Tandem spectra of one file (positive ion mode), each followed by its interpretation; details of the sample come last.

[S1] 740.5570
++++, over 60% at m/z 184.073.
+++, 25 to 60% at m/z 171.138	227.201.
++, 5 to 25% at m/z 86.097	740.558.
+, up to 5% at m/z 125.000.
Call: [M+H]+ of PC O-34:4, C42H78NO7P (rule-based lipid annotation). RT = 8.6 min.
Peak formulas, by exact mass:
  m/z 740.558 C42H79NO7P+ precursor
  m/z 227.201 C14H27O2+
  m/z 171.138 C10H19O2+
  m/z 125.000 C2H6O4P+
  m/z 86.097 C5H12N+

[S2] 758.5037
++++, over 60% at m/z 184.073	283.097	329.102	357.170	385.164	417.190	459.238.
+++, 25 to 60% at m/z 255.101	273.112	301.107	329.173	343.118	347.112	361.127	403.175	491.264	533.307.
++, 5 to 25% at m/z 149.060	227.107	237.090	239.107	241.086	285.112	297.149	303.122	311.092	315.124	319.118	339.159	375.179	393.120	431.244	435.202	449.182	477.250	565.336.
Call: No confident match or formula. RT = 9.3 min

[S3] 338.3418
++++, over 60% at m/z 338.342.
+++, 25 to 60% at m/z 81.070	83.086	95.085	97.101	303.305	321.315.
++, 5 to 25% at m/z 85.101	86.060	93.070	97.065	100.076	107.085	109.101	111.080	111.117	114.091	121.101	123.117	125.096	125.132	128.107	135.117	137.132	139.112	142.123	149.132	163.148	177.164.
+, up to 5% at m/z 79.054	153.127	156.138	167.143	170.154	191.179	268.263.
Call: Composition C22H44NO+; not identified further. Class: Fatty Acyls. Possibly formed in the source. RT = 9.1 min.
Peak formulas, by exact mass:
  m/z 338.342 C22H44NO+ precursor
  m/z 321.315 C22H41O+
  m/z 303.305 C22H39+
  m/z 268.263 C17H34NO+
  m/z 177.164 C13H21+
  m/z 170.154 C10H20NO+
  m/z 167.143 C11H19O+
  m/z 163.148 C12H19+
  m/z 156.138 C9H18NO+
  m/z 153.127 C10H17O+
  m/z 149.132 C11H17+
  m/z 142.123 C8H16NO+
  m/z 139.112 C9H15O+
  m/z 137.132 C10H17+
  m/z 135.117 C10H15+
  m/z 128.107 C7H14NO+
  m/z 125.132 C9H17+
  m/z 125.096 C8H13O+
  m/z 123.117 C9H15+
  m/z 121.101 C9H13+
  m/z 114.091 C6H12NO+
  m/z 111.117 C8H15+
  m/z 111.080 C7H11O+
  m/z 109.101 C8H13+
  m/z 107.085 C8H11+
  m/z 100.076 C5H10NO+
  m/z 97.101 C7H13+
  m/z 97.065 C6H9O+
  m/z 95.085 C7H11+
  m/z 93.070 C7H9+
  m/z 86.060 C4H8NO+
  m/z 85.101 C6H13+
  m/z 83.086 C6H11+
  m/z 81.070 C6H9+
  m/z 79.054 C6H7+

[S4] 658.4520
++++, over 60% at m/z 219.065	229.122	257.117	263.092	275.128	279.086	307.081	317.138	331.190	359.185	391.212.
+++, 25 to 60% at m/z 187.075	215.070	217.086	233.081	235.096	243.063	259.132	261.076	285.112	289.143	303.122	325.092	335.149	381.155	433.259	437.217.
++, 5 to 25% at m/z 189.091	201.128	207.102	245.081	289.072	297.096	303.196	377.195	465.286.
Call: No annotation. RT = 9.1 min

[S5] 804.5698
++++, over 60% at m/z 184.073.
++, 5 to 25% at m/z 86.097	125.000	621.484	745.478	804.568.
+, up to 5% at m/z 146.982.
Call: Unassigned. RT = 8.8 min

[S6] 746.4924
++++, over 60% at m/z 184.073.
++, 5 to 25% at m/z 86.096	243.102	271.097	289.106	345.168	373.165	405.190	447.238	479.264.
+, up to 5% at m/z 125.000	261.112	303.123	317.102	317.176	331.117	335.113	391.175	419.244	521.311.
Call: No confident match or formula. RT = 9.2 min

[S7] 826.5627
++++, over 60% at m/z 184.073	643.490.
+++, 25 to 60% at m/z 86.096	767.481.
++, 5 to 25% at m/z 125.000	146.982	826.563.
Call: Not annotated. RT = 8.7 min

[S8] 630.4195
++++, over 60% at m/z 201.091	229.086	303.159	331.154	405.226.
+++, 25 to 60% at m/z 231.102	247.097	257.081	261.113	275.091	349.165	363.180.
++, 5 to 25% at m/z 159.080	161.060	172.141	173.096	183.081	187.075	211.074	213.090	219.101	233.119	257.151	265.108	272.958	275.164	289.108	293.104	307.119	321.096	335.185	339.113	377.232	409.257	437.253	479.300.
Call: No confident match or formula. RT = 8.5 min

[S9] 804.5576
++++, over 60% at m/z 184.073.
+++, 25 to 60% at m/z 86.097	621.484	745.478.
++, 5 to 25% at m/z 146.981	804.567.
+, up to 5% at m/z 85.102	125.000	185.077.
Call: Lipid PC 38:7 (C46H78NO8P, [M+H]+); chains and positions are not fixed. RT = 9.0 min.
Peak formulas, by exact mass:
  m/z 745.478 C43H70O8P+
  m/z 621.484 C34H70O7P+
  m/z 125.000 C2H6O4P+
  m/z 86.097 C5H12N+
  m/z 85.102 C6H13+

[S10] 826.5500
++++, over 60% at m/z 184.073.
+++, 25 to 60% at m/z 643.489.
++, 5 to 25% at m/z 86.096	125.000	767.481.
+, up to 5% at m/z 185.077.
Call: Unknown. RT = 8.9 min

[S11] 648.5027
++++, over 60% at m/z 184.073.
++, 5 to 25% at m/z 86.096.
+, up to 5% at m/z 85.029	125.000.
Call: Unassigned. RT = 9.0 min

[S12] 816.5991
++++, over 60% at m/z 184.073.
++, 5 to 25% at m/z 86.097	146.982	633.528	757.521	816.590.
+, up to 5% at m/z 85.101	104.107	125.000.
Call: Not annotated. RT = 8.6 min

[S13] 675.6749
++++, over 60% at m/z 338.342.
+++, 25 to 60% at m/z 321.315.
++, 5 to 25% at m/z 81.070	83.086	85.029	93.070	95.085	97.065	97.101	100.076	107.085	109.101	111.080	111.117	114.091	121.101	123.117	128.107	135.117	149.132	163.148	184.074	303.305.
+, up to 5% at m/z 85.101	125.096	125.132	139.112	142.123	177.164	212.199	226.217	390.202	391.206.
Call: Composition C44H87N2O2+; not identified further. Class: Fatty Acyls. RT = 9.1 min.
Peak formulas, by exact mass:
  m/z 338.342 C22H44NO+
  m/z 321.315 C22H41O+
  m/z 303.305 C22H39+
  m/z 163.148 C12H19+
  m/z 149.132 C11H17+
  m/z 142.123 C8H16NO+
  m/z 135.117 C10H15+
  m/z 128.107 C7H14NO+
  m/z 125.096 C8H13O+
  m/z 123.117 C9H15+
  m/z 121.101 C9H13+
  m/z 114.091 C6H12NO+
  m/z 111.117 C8H15+
  m/z 111.080 C7H11O+
  m/z 109.101 C8H13+
  m/z 107.085 C8H11+
  m/z 100.076 C5H10NO+
  m/z 97.101 C7H13+
  m/z 97.065 C6H9O+
  m/z 95.085 C7H11+
  m/z 93.070 C7H9+
  m/z 85.101 C6H13+
  m/z 85.029 C4H5O2+
  m/z 83.086 C6H11+
  m/z 81.070 C6H9+

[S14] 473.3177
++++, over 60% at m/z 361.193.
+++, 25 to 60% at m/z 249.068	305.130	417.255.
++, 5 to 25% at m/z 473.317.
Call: Ion C29H46O3P+, likely [M+H]+ of C29H45O3P; structure open. Class: Benzene and substituted derivatives. RT = 9.1 min.
Peak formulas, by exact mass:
  m/z 473.317 C29H46O3P+ precursor
  m/z 417.255 C25H38O3P+
  m/z 361.193 C21H30O3P+
  m/z 305.130 C17H22O3P+
  m/z 249.068 C13H14O3P+
Structure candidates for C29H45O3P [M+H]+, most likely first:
  CC(C)(C)c1ccc(OP(C)(=O)Oc2ccc(C(C)(C)C)cc2C(C)(C)C)c(C(C)(C)C)c1 (25%)
  bis(2,4-ditert-butylphenyl) methyl phosphite, COP(Oc1ccc(C(C)(C)C)cc1C(C)(C)C)Oc1ccc(C(C)(C)C)cc1C(C)(C)C (14%)
  Cc1cc(C(C)(C)C)c(OP(O)Oc2ccc(C(C)(C)C)cc2C(C)(C)C)c(C(C)(C)C)c1 (11%)
  other (50%)

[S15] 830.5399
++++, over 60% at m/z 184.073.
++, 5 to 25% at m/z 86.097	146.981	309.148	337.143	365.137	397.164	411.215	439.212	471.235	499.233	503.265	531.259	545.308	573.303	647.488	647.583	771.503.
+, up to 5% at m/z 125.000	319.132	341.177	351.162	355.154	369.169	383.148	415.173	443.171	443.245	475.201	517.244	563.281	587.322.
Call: No confident match or formula. RT = 8.9 min

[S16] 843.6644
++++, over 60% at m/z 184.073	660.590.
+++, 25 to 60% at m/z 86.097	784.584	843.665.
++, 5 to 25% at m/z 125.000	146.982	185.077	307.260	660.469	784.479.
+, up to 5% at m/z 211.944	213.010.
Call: Unknown. RT = 8.8 min

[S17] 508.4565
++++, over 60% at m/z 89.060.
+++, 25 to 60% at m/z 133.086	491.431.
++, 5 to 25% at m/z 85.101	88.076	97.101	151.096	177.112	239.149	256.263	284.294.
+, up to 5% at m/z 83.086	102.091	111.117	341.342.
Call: Composition C28H62NO6+; not identified further. Class: Organooxygen compounds. RT = 9.3 min.
Peak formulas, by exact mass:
  m/z 491.431 C28H59O6+
  m/z 256.263 C16H34NO+
  m/z 239.149 C10H23O6+
  m/z 151.096 C6H15O4+
  m/z 111.117 C8H15+
  m/z 97.101 C7H13+
  m/z 85.101 C6H13+
  m/z 83.086 C6H11+

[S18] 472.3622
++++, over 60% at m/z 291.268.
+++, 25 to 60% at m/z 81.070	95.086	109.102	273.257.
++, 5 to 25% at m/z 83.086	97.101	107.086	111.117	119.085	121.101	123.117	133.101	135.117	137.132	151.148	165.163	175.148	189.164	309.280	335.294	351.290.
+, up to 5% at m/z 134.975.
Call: Ion C26H50NO6+, likely [M+NH4]+ of C26H46O6; structure open. RT = 8.5 min.
Peak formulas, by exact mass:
  m/z 351.290 C22H39O3+
  m/z 335.294 C22H39O2+
  m/z 309.280 C20H37O2+
  m/z 291.268 C20H35O+
  m/z 189.164 C14H21+
  m/z 175.148 C13H19+
  m/z 165.163 C12H21+
  m/z 151.148 C11H19+
  m/z 137.132 C10H17+
  m/z 135.117 C10H15+
  m/z 133.101 C10H13+
  m/z 123.117 C9H15+
  m/z 121.101 C9H13+
  m/z 119.085 C9H11+
  m/z 111.117 C8H15+
  m/z 109.102 C8H13+
  m/z 107.086 C8H11+
  m/z 97.101 C7H13+
  m/z 95.086 C7H11+
  m/z 83.086 C6H11+
  m/z 81.070 C6H9+

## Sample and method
Organism: Tunicata
MS platform: Q Exactive
Preparation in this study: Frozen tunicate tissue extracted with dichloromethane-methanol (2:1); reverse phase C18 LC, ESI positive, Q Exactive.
Study design: Didemnid tunicates were collected around Algoa Bay, extracted for untargeted LC-MS/MS. The data were used for feature-based molecular networking and GNPS ion identity networking to explore natural products across tunicate species and sites.
Sample metadata: material: tunicate tissue; extract: dichloromethane-methanol (2:1); method: C18 reverse phase, ESI positive, Q Exactive; strain: Didemnum sp - Yellow
Study: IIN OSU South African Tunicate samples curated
